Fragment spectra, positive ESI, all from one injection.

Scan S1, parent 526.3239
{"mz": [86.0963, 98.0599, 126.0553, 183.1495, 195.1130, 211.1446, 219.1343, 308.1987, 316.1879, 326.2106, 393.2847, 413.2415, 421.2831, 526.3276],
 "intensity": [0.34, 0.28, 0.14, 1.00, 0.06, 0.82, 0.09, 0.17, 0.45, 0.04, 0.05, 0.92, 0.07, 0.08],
 "assignment": ["C5H12N+", "C5H8NO+", "C6H8NO2+", "C10H19N2O+", "C10H15N2O2+", "C11H19N2O2+", "C9H19N2O4+", "C18H28O4+•", "", "", "", "", "", "precursor"]}
Which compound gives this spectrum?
C25H44N5O7+; most likely C25H43N5O7 as [M+H]+. No structure assigned. Likely class: Polypeptides. Estimated probability 0.94. tR 225 s.

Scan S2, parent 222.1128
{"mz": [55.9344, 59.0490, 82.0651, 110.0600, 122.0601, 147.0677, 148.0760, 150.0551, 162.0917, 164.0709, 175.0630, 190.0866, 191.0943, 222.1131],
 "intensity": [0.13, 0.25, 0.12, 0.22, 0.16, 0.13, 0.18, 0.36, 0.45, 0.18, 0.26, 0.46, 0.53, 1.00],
 "assignment": ["", "C3H7O+", "C5H8N+", "C6H8NO+", "C7H8NO+", "C9H9NO+•", "C9H10NO+ loss of C3H6O2", "C8H8NO2+ loss of C4H8O", "C10H12NO+ loss of C2H4O2", "C9H10NO2+ loss of C3H6O", "C10H9NO2+•", "C11H12NO2+ loss of CH4O", "C11H13NO2+•", "precursor"]}
Best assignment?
The ion is C12H16NO3+. Estimated probability 0.95. tR 159 s.

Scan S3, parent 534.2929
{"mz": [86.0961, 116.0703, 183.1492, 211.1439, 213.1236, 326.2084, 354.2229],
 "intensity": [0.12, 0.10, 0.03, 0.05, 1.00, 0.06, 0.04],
 "assignment": ["C5H12N+", "C5H10NO2+", "", "C11H19N2O2+", "C10H17N2O3+", "C16H28N3O4+", ""]}
Which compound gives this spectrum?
C26H40N5O7+; most likely C26H39N5O7 as [M+H]+. No structure assigned. Estimated probability 0.92. tR 235 s.

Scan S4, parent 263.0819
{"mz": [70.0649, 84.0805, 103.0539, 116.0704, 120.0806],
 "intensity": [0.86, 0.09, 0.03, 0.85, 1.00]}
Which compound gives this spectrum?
The ion is best explained as C16H11N2O2+. tR 195 s.

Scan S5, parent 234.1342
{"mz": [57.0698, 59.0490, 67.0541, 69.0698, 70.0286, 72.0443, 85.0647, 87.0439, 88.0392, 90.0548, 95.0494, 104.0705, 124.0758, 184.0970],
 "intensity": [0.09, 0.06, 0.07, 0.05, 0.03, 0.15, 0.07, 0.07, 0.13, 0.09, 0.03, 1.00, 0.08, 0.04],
 "assignment": ["C4H9+", "C3H7O+", "C5H7+", "C5H9+", "C3H4NO+", "C3H6NO+", "C5H9O+", "C4H7O2+", "C3H6NO2+", "C3H8NO2+", "C6H7O+", "C4H10NO2+", "C7H10NO+", "C9H14NO3+ loss of CH6O2"]}
What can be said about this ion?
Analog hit: pantothenic acid | CC(C)(CO)C(O)C(=O)NCCC(=O)O | [M+H]+ | delta +14.0157 | +CH2. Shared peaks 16, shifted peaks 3. So [M+H]+ of C10H19NO5. Likely change: one more CH2 (methylated form or homolog). The scaffold is a hypothesis. tR 179 s.

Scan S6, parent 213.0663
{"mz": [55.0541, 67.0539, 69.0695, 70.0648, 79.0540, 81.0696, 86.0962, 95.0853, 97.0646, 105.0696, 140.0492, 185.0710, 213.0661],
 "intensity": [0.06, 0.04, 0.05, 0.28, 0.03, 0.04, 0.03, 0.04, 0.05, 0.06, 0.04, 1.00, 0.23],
 "assignment": ["", "", "", "", "", "", "", "", "", "", "", "C11H9N2O+ loss of CO", "precursor"]}
Best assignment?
C12H9N2O2+; most likely C12H8N2O2 as [M+H]+. No structure assigned. Estimated probability 0.95. tR 196 s.
Chance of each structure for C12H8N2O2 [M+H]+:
- 9H-pyrido[3,4-b]indole-3-carboxylic acid, O=C(O)c1cc2c(cn1)[nH]c1ccccc12 0.30
- 9H-Pyrido[3,4-b]indole-1-carboxylic acid, O=C(O)c1nccc2c1[nH]c1ccccc12 0.05
- something else 0.65

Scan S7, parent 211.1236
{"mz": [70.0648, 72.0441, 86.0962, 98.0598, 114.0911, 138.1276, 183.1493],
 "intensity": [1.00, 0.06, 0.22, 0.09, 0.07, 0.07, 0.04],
 "assignment": ["C4H8N+", "", "", "", "", "", ""]}
Which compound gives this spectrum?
C14H15N2+; most likely C14H14N2 as [M+H]+. No structure assigned. Estimated probability 0.94. tR 231 s.
Chance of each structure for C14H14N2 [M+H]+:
- 1-propyl-9H-pyrido[3,4-b]indole, CCCc1nccc2c1[nH]c1ccccc12 0.40
- 3-Amino-9-ethylcarbazole, CCn1c2ccccc2c2cc(N)ccc21 0.26
- something else 0.34

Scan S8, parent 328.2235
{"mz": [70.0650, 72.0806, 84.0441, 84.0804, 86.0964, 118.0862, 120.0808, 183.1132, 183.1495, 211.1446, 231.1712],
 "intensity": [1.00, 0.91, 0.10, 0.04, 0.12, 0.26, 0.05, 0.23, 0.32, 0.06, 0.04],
 "assignment": ["C4H8N+", "C4H10N+", "C4H6NO+", "", "C5H12N+", "C5H12NO2+", "C8H10N+", "C9H15N2O2+", "C10H19N2O+", "C11H19N2O2+", ""]}
Annotation?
C16H30N3O4+; most likely C16H29N3O4 as [M+H]+. No structure assigned. Likely class: Carboxylic acids and derivatives. Estimated probability 0.97. tR 208 s.

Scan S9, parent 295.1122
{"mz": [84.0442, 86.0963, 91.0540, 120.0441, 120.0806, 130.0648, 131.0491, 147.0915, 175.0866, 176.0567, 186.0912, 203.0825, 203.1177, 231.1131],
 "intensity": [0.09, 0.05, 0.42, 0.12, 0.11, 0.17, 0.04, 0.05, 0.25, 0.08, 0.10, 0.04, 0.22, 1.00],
 "assignment": ["C4H6NO+", "C5H12N+", "C7H7+", "C7H6NO+", "C8H10N+", "C9H8N+", "C9H7O+", "C9H11N2+", "C10H11N2O+", "", "C12H12NO+", "", "C12H15N2O+ loss of C2H4O2S", "C13H15N2O2+ loss of CH4OS"]}
Best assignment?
C14H19N2O3S+; most likely C14H18N2O3S as [M+H]+. No structure assigned. Likely class: Carboxylic acids and derivatives. Estimated probability 0.91. tR 174 s.

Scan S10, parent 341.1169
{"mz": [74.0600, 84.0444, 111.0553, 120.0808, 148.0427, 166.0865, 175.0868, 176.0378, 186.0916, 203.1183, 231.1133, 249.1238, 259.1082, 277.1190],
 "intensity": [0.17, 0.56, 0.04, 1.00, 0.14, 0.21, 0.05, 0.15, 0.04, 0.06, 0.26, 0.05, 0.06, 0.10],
 "assignment": ["C3H8NO+", "C4H6NO+", "", "C8H10N+", "C5H10NO2S+", "C9H12NO2+", "C10H11N2O+", "C6H10NO3S+", "", "C12H15N2O+", "C13H15N2O2+", "C13H17N2O3+ loss of C2H4O2S", "C14H15N2O3+ loss of CH6O2S", "C14H17N2O4+ loss of CH4OS"]}
Which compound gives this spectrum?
C15H21N2O5S+; most likely C15H20N2O5S as [M+H]+. No structure assigned. Likely class: Carboxylic acids and derivatives. Estimated probability 0.99. tR 215 s.
Chance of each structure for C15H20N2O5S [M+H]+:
- CS(=O)CCC(NC=O)C(=O)NC(Cc1ccccc1)C(=O)O (in silico) 0.21
- something else 0.79

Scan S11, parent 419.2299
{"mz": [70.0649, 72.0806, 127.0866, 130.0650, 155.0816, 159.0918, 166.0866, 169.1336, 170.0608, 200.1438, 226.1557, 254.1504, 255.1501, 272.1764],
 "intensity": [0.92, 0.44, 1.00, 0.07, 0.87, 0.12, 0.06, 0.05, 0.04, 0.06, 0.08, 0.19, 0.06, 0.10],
 "assignment": ["C4H8N+", "C4H10N+", "C6H11N2O+", "C9H8N+", "C7H11N2O2+", "C10H11N2+", "C9H12NO2+", "C9H17N2O+", "C11H8NO+", "C14H18N+", "C11H20N3O2+", "C12H20N3O3+", "C16H19N2O+", "C16H22N3O+"]}
Identity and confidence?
C21H31N4O5+; most likely C21H30N4O5 as [M+H]+. No structure assigned. Likely class: Polypeptides. Estimated probability 0.98. tR 238 s.
Chance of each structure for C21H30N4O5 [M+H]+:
- CC(C)C(NC(=O)C1CCCN1C(=O)CN)C(=O)NC(Cc1ccccc1)C(=O)O (in silico) 0.16
- something else 0.84

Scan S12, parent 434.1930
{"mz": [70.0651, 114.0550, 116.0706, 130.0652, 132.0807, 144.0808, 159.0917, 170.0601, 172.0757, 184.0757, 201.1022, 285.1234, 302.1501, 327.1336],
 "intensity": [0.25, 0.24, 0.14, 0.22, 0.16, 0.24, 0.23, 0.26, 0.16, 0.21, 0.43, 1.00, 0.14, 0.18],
 "assignment": ["C4H8N+", "C5H8NO2+", "C5H10NO2+", "C9H8N+", "C9H10N+", "C10H10N+", "C10H11N2+", "C11H8NO+", "C11H10NO+", "C12H10NO+", "C12H13N2O+", "C16H17N2O3+", "C16H20N3O3+", "C18H19N2O4+"]}
Annotation?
C21H28N3O7+; most likely C21H27N3O7 as [M+H]+. No structure assigned. Estimated probability 0.92. tR 190 s.
Chance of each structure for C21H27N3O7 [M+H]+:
- NC(Cc1cn(C2OC(CO)C(O)C2O)c2ccccc12)C(=O)N1CCCC1C(=O)O (in silico) 0.16
- something else 0.84

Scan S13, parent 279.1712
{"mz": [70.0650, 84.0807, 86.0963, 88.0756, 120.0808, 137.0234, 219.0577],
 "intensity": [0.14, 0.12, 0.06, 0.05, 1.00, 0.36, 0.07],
 "assignment": ["C4H8N+", "C5H10N+", "C5H12N+", "C4H10NO+", "C8H10N+", "C7H5O3+", ""]}
What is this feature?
C15H23N2O3+; most likely C15H22N2O3 as [M+H]+. No structure assigned. Likely class: Carboxylic acids and derivatives. Estimated probability 0.92. tR 237 s.

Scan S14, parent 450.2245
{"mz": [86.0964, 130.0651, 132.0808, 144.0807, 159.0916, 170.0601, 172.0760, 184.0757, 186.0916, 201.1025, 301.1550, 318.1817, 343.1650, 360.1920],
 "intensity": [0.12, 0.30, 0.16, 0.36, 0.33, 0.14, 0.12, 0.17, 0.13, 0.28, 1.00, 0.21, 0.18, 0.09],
 "assignment": ["C5H12N+", "C9H8N+", "C9H10N+", "C10H10N+", "C10H11N2+", "C11H8NO+", "C11H10NO+", "C12H10NO+", "C12H12NO+", "C12H13N2O+", "C17H21N2O3+", "C17H24N3O3+", "C19H23N2O4+", "C19H26N3O4+ loss of C3H6O3"]}
What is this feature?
C22H32N3O7+; most likely C22H31N3O7 as [M+H]+. No structure assigned. Likely class: Carboxylic acids and derivatives. Estimated probability 0.93. tR 235 s.
Chance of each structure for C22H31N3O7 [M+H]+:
- CC(C)CC(NC(=O)C(N)Cc1cn(C2OC(CO)C(O)C2O)c2ccccc12)C(=O)O (in silico) 0.08
- CCC(C)C(NC(=O)C(N)Cc1cn(C2OC(CO)C(O)C2O)c2ccccc12)C(=O)O (in silico) 0.05
- something else 0.87

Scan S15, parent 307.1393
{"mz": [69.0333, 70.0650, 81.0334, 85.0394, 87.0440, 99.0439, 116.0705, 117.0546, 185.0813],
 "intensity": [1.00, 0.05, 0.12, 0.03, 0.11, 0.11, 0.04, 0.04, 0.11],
 "assignment": ["C4H5O+", "", "C5H5O+", "", "C4H7O2+", "C5H7O2+", "", "C5H9O3+", "C9H13O4+"]}
Best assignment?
C13H23O8+; most likely C13H22O8 as [M+H]+. No structure assigned. Estimated probability 0.95. tR 158 s.

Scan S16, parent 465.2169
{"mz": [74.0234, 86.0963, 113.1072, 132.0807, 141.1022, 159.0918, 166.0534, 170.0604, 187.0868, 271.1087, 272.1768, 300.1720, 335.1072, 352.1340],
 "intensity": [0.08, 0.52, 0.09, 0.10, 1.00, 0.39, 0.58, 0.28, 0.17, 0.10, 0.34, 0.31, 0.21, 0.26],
 "assignment": ["C2H4NO2+", "C5H12N+", "C6H13N2+", "C9H10N+", "C7H13N2O+", "C10H11N2+", "C5H12NO3S+", "", "C11H11N2O+", "C15H15N2O3+", "", "C19H24O3+•", "C16H19N2O4S+", ""]}
Annotation?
C22H33N4O5S+; most likely C22H32N4O5S as [M+H]+. No structure assigned. Likely class: Polypeptides. Estimated probability 0.99. tR 195 s.
Chance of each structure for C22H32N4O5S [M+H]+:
- CCC(C)C(N)C(=O)NC(Cc1c[nH]c2ccccc12)C(=O)NC(CCS(C)=O)C(=O)O (in silico) 0.18
- something else 0.82

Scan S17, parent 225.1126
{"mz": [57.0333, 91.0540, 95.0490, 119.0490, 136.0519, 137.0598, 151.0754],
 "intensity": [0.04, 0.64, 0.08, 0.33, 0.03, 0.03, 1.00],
 "assignment": ["", "C7H7+", "C6H7O+", "C8H7O+", "", "", "C9H11O2+ loss of C3H6O2"]}
Which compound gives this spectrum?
The ion is C12H17O4+. Likely class: Phenols. Estimated probability 1.00. tR 199 s.

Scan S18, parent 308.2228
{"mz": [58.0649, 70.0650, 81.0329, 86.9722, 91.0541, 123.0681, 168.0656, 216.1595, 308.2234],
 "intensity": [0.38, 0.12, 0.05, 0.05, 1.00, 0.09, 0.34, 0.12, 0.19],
 "assignment": ["C3H8N+", "C4H8N+", "C5H5O+", "", "C7H7+", "", "C8H10NO3+", "C11H22NO3+ loss of C7H8", "precursor"]}
Identity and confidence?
Tentative composition C18H30NO3+. Estimated probability 0.80. tR 228 s.

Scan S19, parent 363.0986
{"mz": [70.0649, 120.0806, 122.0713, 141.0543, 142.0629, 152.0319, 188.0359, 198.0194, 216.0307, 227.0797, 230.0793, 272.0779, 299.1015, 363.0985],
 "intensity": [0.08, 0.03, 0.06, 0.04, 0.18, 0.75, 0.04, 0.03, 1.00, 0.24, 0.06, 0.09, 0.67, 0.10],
 "assignment": ["C4H8N+", "", "", "", "C8H9NNa+", "C5H7NNaO3+", "C5H11NNaO3S+", "", "C6H11NNaO4S+", "C11H12N2NaO2+", "C11H13NNaO3+", "", "", "precursor"]}
Which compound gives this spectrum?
C15H20N2NaO5S+; most likely C15H20N2O5S as [M+Na]+. No structure assigned. Likely class: Carboxylic acids and derivatives. Another ion of the same compound would help confirm this. Estimated probability 0.92. tR 215 s.

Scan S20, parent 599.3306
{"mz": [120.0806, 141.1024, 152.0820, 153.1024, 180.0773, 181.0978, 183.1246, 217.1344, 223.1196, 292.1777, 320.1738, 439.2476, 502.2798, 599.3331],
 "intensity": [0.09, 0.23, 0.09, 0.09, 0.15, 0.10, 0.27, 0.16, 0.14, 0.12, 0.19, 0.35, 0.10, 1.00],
 "assignment": ["C8H10N+", "C7H13N2O+", "C7H10N3O+", "C8H13N2O+", "C8H10N3O2+", "C9H13N2O2+", "C8H15N4O+", "C13H17N2O+", "C10H15N4O2+", "C14H22N5O2+", "", "", "", "precursor"]}
Best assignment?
C29H43N8O6+; most likely C29H42N8O6 as [M+H]+. No structure assigned. Estimated probability 0.96. tR 217 s.

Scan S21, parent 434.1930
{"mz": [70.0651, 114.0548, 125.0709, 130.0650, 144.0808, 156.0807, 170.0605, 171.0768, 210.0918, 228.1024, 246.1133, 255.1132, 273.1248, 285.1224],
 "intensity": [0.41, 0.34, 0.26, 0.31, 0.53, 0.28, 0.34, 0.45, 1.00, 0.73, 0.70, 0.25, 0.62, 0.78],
 "assignment": ["C4H8N+", "C5H8NO2+", "C6H9N2O+", "C9H8N+", "C10H10N+", "C11H10N+", "C11H8NO+", "C7H11N2O3+", "C14H12NO+", "C14H14NO2+", "C14H16NO3+", "C15H15N2O2+", "", "C16H17N2O3+"]}
Which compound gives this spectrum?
C21H28N3O7+; most likely C21H27N3O7 as [M+H]+. No structure assigned. Estimated probability 0.94. tR 222 s.

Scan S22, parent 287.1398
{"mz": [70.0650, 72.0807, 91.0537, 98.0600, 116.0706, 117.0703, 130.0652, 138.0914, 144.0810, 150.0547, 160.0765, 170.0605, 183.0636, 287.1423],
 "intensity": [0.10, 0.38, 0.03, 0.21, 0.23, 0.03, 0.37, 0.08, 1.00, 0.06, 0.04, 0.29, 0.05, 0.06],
 "assignment": ["C4H8N+", "C4H10N+", "", "C5H8NO+", "C5H10NO2+", "", "C9H8N+", "C8H12NO+", "C10H10N+", "C8H8NO2+", "C10H10NO+", "C11H8NO+", "", "precursor"]}
Best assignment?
The ion is C16H19N2O3+. Likely class: Carboxylic acids and derivatives. Estimated probability 0.99. tR 203 s.

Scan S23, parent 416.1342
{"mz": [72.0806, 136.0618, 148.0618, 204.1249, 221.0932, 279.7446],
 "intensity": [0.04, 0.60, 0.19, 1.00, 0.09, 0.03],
 "assignment": ["C4H10N+", "C5H6N5+", "C6H6N5+", "C10H14N5+", "C9H18O4P+", ""]}
What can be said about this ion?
C15H23N5O7P+; most likely C15H22N5O7P as [M+H]+. No structure assigned. Likely class: Purine nucleotides. Estimated probability 0.97. tR 177 s.
Chance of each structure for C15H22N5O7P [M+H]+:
- CC(C)=CCNc1ncnc2c1ncn2C1OC(CO)C(OP(=O)(O)O)C1O (in silico) 0.13
- CC(C)=CCNc1ncnc2c1ncn2C1OC(CO)C(O)C1OP(=O)(O)O (in silico) 0.03
- something else 0.84

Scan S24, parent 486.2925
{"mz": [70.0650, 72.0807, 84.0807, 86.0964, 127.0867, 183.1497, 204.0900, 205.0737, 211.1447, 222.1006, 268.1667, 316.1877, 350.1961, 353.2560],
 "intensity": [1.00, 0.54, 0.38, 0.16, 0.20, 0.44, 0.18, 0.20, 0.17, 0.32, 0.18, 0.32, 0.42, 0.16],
 "assignment": ["C4H8N+", "C4H10N+", "C5H10N+", "C5H12N+", "C6H11N2O+", "C10H19N2O+", "C11H12N2O2+•", "C11H11NO3+•", "C11H19N2O2+", "C11H14N2O3+•", "C15H24O4+•", "", "C19H28NO5+", ""]}
Annotation?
C22H40N5O7+; most likely C22H39N5O7 as [M+H]+. No structure assigned. Likely class: Polypeptides. Estimated probability 0.98. tR 217 s.

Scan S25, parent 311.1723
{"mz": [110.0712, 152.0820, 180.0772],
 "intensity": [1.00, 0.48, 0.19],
 "assignment": ["C5H8N3+", "C7H10N3O+", "C8H10N3O2+"]}
Best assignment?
C14H23N4O4+; most likely C14H22N4O4 as [M+H]+. No structure assigned. Likely class: Carboxylic acids and derivatives. Estimated probability 0.99. tR 171 s.

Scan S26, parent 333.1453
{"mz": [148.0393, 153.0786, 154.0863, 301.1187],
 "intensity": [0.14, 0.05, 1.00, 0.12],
 "assignment": ["C8H6NO2+", "", "C8H12NO2+", "C16H17N2O4+ loss of CH4O"]}
Identity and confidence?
C17H21N2O5+; most likely C17H20N2O5 as [M+H]+. No structure assigned. Estimated probability 0.86. tR 180 s.

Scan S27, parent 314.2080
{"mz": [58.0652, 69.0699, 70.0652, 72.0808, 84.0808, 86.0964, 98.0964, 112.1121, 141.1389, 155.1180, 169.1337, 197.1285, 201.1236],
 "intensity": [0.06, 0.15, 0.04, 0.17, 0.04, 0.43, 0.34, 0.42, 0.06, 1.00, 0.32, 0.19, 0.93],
 "assignment": ["C3H8N+", "C5H9+", "C4H8N+", "C4H10N+", "C5H10N+", "C5H12N+", "C6H12N+", "C7H14N+", "C8H17N2+", "C8H15N2O+", "C9H17N2O+", "C10H17N2O2+", "C9H17N2O3+"]}
Which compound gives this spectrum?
C15H28N3O4+; most likely C15H27N3O4 as [M+H]+. No structure assigned. Likely class: Carboxylic acids and derivatives. Estimated probability 0.77. tR 221 s.

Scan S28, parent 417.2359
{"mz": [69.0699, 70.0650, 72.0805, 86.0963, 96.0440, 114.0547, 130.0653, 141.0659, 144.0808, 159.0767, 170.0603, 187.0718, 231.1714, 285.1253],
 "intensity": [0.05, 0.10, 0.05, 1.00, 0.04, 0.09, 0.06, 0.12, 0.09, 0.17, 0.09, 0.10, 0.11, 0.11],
 "assignment": ["C5H9+", "C4H8N+", "C4H10N+", "C5H12N+", "C5H6NO+", "C5H8NO2+", "C9H8N+", "C6H9N2O2+", "C10H10N+", "C6H11N2O3+", "C11H8NO+", "C7H11N2O4+", "", ""]}
What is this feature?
C18H33N4O7+; most likely C18H32N4O7 as [M+H]+. No structure assigned. Estimated probability 0.94. tR 188 s.

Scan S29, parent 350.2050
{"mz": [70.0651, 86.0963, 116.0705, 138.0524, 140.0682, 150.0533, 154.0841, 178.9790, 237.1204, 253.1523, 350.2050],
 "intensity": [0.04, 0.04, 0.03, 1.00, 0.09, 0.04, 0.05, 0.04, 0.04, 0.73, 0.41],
 "assignment": ["C4H8N+", "C5H12N+", "", "C5H9NNaO2+", "C5H11NNaO2+", "C6H9NNaO2+", "C6H13NNaO2+", "", "", "C11H22N2NaO3+ loss of C5H7NO", "precursor"]}
What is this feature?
C16H29N3NaO4+; most likely C16H29N3O4 as [M+Na]+. No structure assigned. Likely class: Carboxylic acids and derivatives. Estimated probability 0.97. tR 166 s.
Chance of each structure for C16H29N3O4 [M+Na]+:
- Val-Leu-Pro, CC(C)CC(NC(=O)C(N)C(C)C)C(=O)N1CCCC1C(=O)O 0.22
- Val-Ile-Pro, CCC(C)C(NC(=O)C(N)C(C)C)C(=O)N1CCCC1C(=O)O 0.14
- something else 0.64

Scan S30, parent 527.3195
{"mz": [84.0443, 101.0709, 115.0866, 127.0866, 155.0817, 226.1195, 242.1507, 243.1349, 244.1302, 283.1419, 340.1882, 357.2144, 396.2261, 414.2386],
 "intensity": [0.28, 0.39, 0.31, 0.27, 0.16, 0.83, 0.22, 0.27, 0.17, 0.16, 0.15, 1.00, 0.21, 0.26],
 "assignment": ["C4H6NO+", "C4H9N2O+", "C5H11N2O+", "C6H11N2O+", "C7H11N2O2+", "C10H16N3O3+", "C11H20N3O3+", "", "", "", "C18H28O6+•", "", "", "C23H32N3O4+"]}
What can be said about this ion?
C24H43N6O7+; most likely C24H42N6O7 as [M+H]+. No structure assigned. Likely class: Polypeptides. Estimated probability 1.00. tR 235 s.

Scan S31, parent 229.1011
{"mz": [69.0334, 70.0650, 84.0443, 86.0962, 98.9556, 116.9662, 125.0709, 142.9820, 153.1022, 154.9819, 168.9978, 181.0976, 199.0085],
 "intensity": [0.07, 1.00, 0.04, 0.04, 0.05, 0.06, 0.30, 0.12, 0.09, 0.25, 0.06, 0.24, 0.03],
 "assignment": ["C4H5O+", "C4H8N+", "C4H6NO+", "C5H12N+", "", "", "C6H9N2O+", "", "C8H13N2O+ loss of C2H4OS", "", "", "C9H13N2O2+ loss of CH4S", ""]}
Identity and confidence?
C10H17N2O2S+; most likely C10H16N2O2S as [M+H]+. No structure assigned. Estimated probability 0.95. tR 185 s.
Chance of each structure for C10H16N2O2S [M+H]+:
- cyclo(methionylpropyl), CSCCC1NC(=O)C2CCCN2C1=O 0.31
- something else 0.69

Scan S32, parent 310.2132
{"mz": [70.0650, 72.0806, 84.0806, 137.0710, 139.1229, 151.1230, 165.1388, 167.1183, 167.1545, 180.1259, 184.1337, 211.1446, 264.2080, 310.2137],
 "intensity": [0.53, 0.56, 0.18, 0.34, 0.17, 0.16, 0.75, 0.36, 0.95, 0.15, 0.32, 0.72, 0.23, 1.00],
 "assignment": ["C4H8N+", "C4H10N+", "C5H10N+", "C7H9N2O+", "C8H15N2+", "C9H15N2+", "C10H17N2+", "C9H15N2O+", "C10H19N2+", "C10H16N2O+•", "C10H18NO2+", "C11H19N2O2+ loss of C5H9NO", "C15H26N3O+ loss of CH2O2", "precursor"]}
What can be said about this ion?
The ion is C16H28N3O3+. Estimated probability 0.94. tR 202 s.

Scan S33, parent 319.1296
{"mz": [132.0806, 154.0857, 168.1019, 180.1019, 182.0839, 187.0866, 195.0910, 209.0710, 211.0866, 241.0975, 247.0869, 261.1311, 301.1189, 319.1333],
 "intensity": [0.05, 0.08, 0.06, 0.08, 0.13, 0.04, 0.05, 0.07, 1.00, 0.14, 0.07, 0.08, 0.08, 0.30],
 "assignment": ["C9H10N+", "C8H12NO2+", "C9H14NO2+", "C10H14NO2+", "C12H10N2+•", "C11H11N2O+", "C13H11N2+", "C13H9N2O+", "C13H11N2O+", "C14H13N2O2+ loss of C2H6O3", "C16H11N2O+ loss of H8O4", "", "C16H17N2O4+ loss of H2O", ""]}
What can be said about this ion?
C16H19N2O5+; most likely C16H18N2O5 as [M+H]+. No structure assigned. Estimated probability 0.95. tR 165 s.
Chance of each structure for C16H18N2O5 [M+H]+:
- 1-(1H-perimidin-2-yl)pentane-1,2,3,4,5-pentol, OCC(O)C(O)C(O)C(O)C1=Nc2cccc3cccc(c23)N1 0.16
- 1-(9H-pyrido[3,4-b]indol-1-yl)pentane-1,2,3,4,5-pentol, OCC(O)C(O)C(O)C(O)c1nccc2c1[nH]c1ccccc12 (in silico) 0.13
- 1-(1H-benzo[f]benzimidazol-2-yl)pentane-1,2,3,4,5-pentol, OCC(O)C(O)C(O)C(O)c1nc2cc3ccccc3cc2[nH]1 0.13
- OCc1cc2c([nH]c3ccccc32)c(C(O)C(O)C(O)CO)n1 0.06
- something else 0.52

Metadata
Organism or sample type: Burkholderia
Instrument: Orbitrap ID-X
Medium: M9
Extract: butanol
Method: Orbitrap ID-X LC-MS/MS
Study: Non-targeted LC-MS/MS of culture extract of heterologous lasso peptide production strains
